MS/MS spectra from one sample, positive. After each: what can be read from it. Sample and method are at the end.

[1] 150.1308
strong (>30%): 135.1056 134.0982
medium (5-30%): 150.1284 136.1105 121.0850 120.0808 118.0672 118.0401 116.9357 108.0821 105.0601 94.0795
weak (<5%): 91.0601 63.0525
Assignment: Composition C10H16N+; not identified further. Elutes at 4.2 min.

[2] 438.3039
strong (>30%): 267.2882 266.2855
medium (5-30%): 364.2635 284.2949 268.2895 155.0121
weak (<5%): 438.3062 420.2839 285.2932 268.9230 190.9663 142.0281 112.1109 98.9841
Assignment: Ion C21H45NO6P+, likely [M+H]+ of C21H44NO6P; structure open. Likely class: Glycerophospholipids. Elutes at 6.4 min.

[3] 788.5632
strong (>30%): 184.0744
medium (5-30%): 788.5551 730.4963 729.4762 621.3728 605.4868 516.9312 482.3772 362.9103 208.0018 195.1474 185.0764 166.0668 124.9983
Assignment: Composition C44H80NNaO7P+; not identified further. Likely class: Glycerophospholipids. This ion alone may not settle the call. Elutes at 8.5 min.

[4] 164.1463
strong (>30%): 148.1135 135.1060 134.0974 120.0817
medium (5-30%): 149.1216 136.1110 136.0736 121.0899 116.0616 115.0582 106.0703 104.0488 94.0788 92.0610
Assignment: Ion C11H18N+, likely [M+H]+ of C11H17N; structure open. Elutes at 9.1 min.

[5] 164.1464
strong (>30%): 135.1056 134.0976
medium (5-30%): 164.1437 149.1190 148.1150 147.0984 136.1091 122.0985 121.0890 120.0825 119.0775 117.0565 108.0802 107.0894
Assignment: Ion C11H18N+, likely [M+H]+ of C11H17N; structure open. Elutes at 10.8 min.

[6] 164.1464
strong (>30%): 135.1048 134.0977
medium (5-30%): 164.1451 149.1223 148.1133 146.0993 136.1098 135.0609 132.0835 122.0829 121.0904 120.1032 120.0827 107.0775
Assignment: Ion C11H18N+, likely [M+H]+ of C11H17N; structure open. Elutes at 10.8 min.

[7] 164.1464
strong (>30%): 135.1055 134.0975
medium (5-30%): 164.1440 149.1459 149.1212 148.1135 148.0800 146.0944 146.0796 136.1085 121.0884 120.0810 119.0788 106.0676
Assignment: Ion C11H18N+, likely [M+H]+ of C11H17N; structure open. Elutes at 11.3 min.

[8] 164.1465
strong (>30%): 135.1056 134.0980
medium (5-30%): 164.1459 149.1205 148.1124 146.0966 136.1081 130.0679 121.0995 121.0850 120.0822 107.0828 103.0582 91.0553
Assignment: Ion C11H18N+, likely [M+H]+ of C11H17N; structure open. Elutes at 11.9 min.

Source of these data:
Source: Acropora yongei
Instrument: maXis
Study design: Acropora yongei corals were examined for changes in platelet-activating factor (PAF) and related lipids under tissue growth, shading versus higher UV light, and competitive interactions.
Extract: 70% methanol
Material: coral tissue extract
Method: C18 UPLC, positive ESI, maXis Q-TOF
Dataset: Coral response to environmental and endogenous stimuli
